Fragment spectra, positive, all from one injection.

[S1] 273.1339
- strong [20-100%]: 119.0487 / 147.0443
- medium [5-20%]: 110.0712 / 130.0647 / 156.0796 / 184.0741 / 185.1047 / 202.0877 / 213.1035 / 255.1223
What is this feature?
C14H17N4O2+; most likely C14H16N4O2 as [M+H]+. No structure assigned. Likely class: Cinnamic acids and derivatives. Confidence 0.92. Observed at 2.9 min.
Assigned peaks: 213.1035 C13H13N2O+ (loss of CH4N2O); 202.0877 C12H12NO2+ (loss of C2H5N3); 185.1047 C7H13N4O2+ (loss of C7H4); 184.0741 C10H8N4+•; 147.0443 C9H7O2+; 130.0647 C9H8N+; 119.0487 C8H7O+; 110.0712 C5H8N3+

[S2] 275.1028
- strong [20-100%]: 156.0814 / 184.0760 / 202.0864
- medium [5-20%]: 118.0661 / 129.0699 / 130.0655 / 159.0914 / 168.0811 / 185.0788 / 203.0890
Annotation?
Best formula C14H14N2O4 as [M+H]+; not identified further. Observed at 3.1 min.
Assigned peaks: 202.0864 C12H12NO2+ (loss of C2H3NO2); 184.0760 C12H10NO+ (loss of C2H5NO3); 168.0811 C12H10N+; 159.0914 C10H11N2+; 156.0814 C11H10N+; 130.0655 C9H8N+; 129.0699 C10H9+; 118.0661 C8H8N+

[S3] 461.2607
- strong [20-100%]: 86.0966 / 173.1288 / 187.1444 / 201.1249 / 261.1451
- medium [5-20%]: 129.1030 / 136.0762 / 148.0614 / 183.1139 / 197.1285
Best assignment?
C20H37N4O8+; most likely C20H36N4O8 as [M+H]+. No structure assigned. Likely class: Polypeptides. Confidence 0.96. Observed at 3.2 min.
Assigned peaks: 261.1451 C11H21N2O5+; 201.1249 C9H17N2O3+; 197.1285 C10H17N2O2+; 187.1444 C9H19N2O2+; 183.1139 C9H15N2O2+; 173.1288 C8H17N2O2+; 148.0614 C5H10NO4+; 136.0762 C8H10NO+; 129.1030 C6H13N2O+; 86.0966 C5H12N+

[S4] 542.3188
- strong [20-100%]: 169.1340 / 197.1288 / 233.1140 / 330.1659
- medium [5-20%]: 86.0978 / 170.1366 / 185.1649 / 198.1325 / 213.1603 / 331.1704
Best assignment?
C25H44N5O8+; most likely C25H43N5O8 as [M+H]+. No structure assigned. Likely class: Polypeptides. Confidence 0.97. Observed at 3.3 min.
Assigned peaks: 330.1659 C14H24N3O6+; 233.1140 C9H17N2O5+; 213.1603 C11H21N2O2+; 197.1288 C10H17N2O2+; 185.1649 C10H21N2O+; 169.1340 C9H17N2O+

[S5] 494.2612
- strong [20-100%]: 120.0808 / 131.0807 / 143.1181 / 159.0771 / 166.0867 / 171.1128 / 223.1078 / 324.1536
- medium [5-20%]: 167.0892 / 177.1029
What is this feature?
C23H36N5O7+; most likely C23H35N5O7 as [M+H]+. No structure assigned. Likely class: Polypeptides. Confidence 0.99. Observed at 3.4 min.
Assigned peaks: 324.1536 C10H22N5O7+; 223.1078 C11H15N2O3+; 177.1029 C10H13N2O+; 171.1128 C8H15N2O2+; 166.0867 C9H12NO2+; 159.0771 C6H11N2O3+; 143.1181 C7H15N2O+; 120.0808 C8H10N+

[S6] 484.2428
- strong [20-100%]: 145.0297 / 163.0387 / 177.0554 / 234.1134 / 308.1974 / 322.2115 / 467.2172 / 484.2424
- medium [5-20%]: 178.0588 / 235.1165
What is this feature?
Composition C26H34N3O6+; not identified further. Confidence 1.00. Observed at 3.8 min.
Assigned peaks: 484.2424 C26H34N3O6+ (precursor); 467.2172 C26H31N2O6+ (loss of NH3); 308.1974 C16H26N3O3+; 234.1134 C13H16NO3+; 177.0554 C10H9O3+; 163.0387 C9H7O3+; 145.0297 C9H5O2+

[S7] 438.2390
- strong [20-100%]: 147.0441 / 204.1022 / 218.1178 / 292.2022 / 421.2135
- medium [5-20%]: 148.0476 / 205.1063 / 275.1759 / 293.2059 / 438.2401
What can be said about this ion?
Composition C25H32N3O4+; not identified further. Confidence 1.00. Observed at 3.9 min.
Assigned peaks: 438.2401 C25H32N3O4+ (precursor); 421.2135 C25H29N2O4+ (loss of NH3); 292.2022 C16H26N3O2+; 275.1759 C16H23N2O2+; 218.1178 C13H16NO2+; 204.1022 C12H14NO2+; 147.0441 C9H7O2+

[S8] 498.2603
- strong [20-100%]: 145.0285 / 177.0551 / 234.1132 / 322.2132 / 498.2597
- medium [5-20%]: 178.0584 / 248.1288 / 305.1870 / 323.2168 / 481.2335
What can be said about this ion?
Composition C27H36N3O6+; not identified further. Likely class: Cinnamic acids and derivatives. Confidence 1.00. Observed at 4.0 min.
Assigned peaks: 498.2597 C27H36N3O6+ (precursor); 481.2335 C27H33N2O6+ (loss of NH3); 322.2132 C17H28N3O3+; 305.1870 C17H25N2O3+; 248.1288 C14H18NO3+; 234.1132 C13H16NO3+; 177.0551 C10H9O3+; 145.0285 C9H5O2+

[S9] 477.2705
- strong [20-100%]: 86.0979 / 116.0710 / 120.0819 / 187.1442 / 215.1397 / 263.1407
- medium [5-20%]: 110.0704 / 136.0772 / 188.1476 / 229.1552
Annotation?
C24H37N4O6+; most likely C24H36N4O6 as [M+H]+. No structure assigned. Likely class: Polypeptides. Confidence 0.93. Observed at 4.0 min.
Candidates for C24H36N4O6 [M+H]+, with the chance of each: CCC(C)C(NC(=O)C(N)C(C)O)C(=O)NC(Cc1ccccc1)C(=O)N1CCCC1C(=O)O (in silico) (13%); CC(C)CC(NC(=O)C(N)C(C)O)C(=O)NC(Cc1ccccc1)C(=O)N1CCCC1C(=O)O (in silico) (8%); something else (79%)
Assigned peaks: 263.1407 C14H19N2O3+; 229.1552 C11H21N2O3+; 215.1397 C10H19N2O3+; 187.1442 C9H19N2O2+; 120.0819 C8H10N+; 116.0710 C5H10NO2+

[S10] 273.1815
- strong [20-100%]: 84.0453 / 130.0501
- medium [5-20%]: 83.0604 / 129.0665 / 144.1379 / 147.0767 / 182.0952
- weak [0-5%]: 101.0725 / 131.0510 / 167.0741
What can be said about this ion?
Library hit: CCCCCCCC(=O)NC(CCC(N)=O)C(=O)O; C13H24N2O4; [M+H]+. Observed at 4.5 min.
Assigned peaks: 147.0767 C5H11N2O3+ (*NC(CCC(N)=O)C(=O)O); 144.1379 C8H18NO+ (*NC(=O)CCCCCCC); 130.0501 C5H8NO3+ (*C(CCC(N)=O)C(=O)O); 129.0665 C5H9N2O2+; 84.0453 C4H6NO+; 83.0604 C4H7N2+

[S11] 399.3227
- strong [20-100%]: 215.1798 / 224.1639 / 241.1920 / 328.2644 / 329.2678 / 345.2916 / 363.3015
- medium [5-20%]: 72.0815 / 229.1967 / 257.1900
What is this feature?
C22H43N2O4+; most likely C22H42N2O4 as [M+H]+. No structure assigned. Confidence 0.91. Observed at 4.5 min.
Assigned peaks: 363.3015 C22H39N2O2+ (loss of 2 H2O); 345.2916 C22H37N2O+ (loss of 3 H2O); 328.2644 C22H34NO+ (loss of H9NO3); 241.1920 C13H25N2O2+; 215.1798 C16H23+; 72.0815 C4H10N+

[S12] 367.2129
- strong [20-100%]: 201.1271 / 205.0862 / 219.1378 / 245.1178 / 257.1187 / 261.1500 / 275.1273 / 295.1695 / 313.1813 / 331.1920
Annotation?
C20H31O6+; most likely C20H30O6 as [M+H]+. No structure assigned. Confidence 0.96. Observed at 4.6 min.
Assigned peaks: 331.1920 C20H27O4+ (loss of 2 H2O); 313.1813 C20H25O3+ (loss of 3 H2O); 295.1695 C20H23O2+ (loss of H8O4); 261.1500 C16H21O3+; 219.1378 C14H19O2+; 205.0862 C12H13O3+; 201.1271 C14H17O+

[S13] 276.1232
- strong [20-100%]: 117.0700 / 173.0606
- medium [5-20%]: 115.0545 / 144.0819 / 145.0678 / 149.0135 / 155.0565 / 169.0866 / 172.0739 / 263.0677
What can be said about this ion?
Composition C15H18NO4+; not identified further. Confidence 0.99. Observed at 4.7 min.
Assigned peaks: 173.0606 C11H9O2+; 169.0866 C9H13O3+; 144.0819 C10H10N+; 117.0700 C9H9+; 115.0545 C9H7+

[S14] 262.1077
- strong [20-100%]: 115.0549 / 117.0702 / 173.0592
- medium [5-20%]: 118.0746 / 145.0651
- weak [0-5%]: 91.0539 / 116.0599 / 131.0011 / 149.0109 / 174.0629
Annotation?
Composition C14H16NO4+; not identified further. Confidence 0.95. Observed at 4.7 min.
Assigned peaks: 173.0592 C11H9O2+ (loss of C3H7NO2); 145.0651 C10H9O+; 117.0702 C9H9+; 115.0549 C9H7+; 91.0539 C7H7+

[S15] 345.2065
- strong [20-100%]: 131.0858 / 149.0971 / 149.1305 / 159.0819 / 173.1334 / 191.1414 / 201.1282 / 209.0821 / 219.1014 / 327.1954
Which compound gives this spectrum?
C21H29O4+; most likely C21H28O4 as [M+H]+. No structure assigned. Confidence 0.79. Observed at 4.7 min.
Assigned peaks: 327.1954 C21H27O3+ (loss of H2O); 219.1014 C13H15O3+; 209.0821 C11H13O4+; 201.1282 C14H17O+; 173.1334 C13H17+; 149.0971 C10H13O+; 131.0858 C10H11+

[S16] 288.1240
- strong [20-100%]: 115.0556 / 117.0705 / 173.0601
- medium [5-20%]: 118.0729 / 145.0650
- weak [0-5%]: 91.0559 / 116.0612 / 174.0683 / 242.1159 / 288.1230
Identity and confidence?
Composition C16H18NO4+; not identified further. Confidence 1.00. Observed at 5.1 min.
Assigned peaks: 288.1230 C16H18NO4+ (precursor); 173.0601 C11H9O2+; 145.0650 C10H9O+; 117.0705 C9H9+

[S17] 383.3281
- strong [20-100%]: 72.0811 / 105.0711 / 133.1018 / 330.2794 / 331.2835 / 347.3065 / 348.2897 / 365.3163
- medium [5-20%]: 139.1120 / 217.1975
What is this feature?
C22H43N2O3+; most likely C22H42N2O3 as [M+H]+. No structure assigned. Confidence 0.97. Observed at 5.1 min.
Assigned peaks: 365.3163 C22H41N2O2+ (loss of H2O); 348.2897 C22H38NO2+ (loss of H2O + NH3); 347.3065 C22H39N2O+ (loss of 2 H2O); 330.2794 C22H36NO+ (loss of 2 H2O + NH3); 139.1120 C9H15O+; 133.1018 C10H13+; 105.0711 C8H9+; 72.0811 C4H10N+

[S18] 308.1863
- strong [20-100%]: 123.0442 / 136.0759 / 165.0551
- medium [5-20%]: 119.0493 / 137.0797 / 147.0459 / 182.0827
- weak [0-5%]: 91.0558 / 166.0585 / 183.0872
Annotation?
Level 2: Tyr-C8:0 | C17H25NO4 | [M+H]+ | CCCCCCCC(=O)NC(Cc1ccc(O)cc1)C(=O)O. Class: Carboxylic acids and derivatives. Observed at 5.3 min.
Assigned peaks: 165.0551 C9H9O3+ (*C(Cc1ccc(O)cc1)C(=O)O); 136.0759 C8H10NO+ tyrosine immonium; 123.0442 C7H7O2+; 119.0493 C8H7O+

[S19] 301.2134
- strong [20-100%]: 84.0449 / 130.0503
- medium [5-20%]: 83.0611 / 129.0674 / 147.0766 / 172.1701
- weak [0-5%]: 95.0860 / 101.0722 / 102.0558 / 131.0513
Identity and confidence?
Level 2: Gln-C10:0 | C15H28N2O4 | [M+H]+ | O=C(O)C(CCC(N)=O)NC(=O)CCCCCCCCC. Observed at 5.3 min.
Assigned peaks: 172.1701 C10H22NO+ (*NC(=O)CCCCCCCCC); 147.0766 C5H11N2O3+ (*NC(CCC(N)=O)C(=O)O); 130.0503 C5H8NO3+ (*C(CCC(N)=O)C(=O)O); 102.0558 C4H8NO2+; 101.0722 C4H9N2O+; 95.0860 C7H11+; 84.0449 C4H6NO+; 83.0611 C4H7N2+

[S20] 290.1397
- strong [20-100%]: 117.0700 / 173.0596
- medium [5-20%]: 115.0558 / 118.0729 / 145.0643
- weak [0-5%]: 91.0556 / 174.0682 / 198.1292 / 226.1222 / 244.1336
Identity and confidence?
Composition C16H20NO4+; not identified further. Likely class: Carboxylic acids and derivatives. Confidence 1.00. Observed at 5.5 min.
Assigned peaks: 173.0596 C11H9O2+; 145.0643 C10H9O+; 117.0700 C9H9+

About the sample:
Source given for the study: food metagenome
Acquired on: maXis
Study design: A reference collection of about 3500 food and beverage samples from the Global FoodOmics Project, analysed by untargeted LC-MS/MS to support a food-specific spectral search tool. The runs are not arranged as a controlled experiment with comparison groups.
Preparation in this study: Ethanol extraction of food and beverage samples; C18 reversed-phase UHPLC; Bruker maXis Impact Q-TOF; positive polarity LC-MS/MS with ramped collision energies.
Extract: ethanol
Method: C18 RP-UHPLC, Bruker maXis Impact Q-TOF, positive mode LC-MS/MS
Material: food and beverage
Data set: Global Foodomics dataset 3500
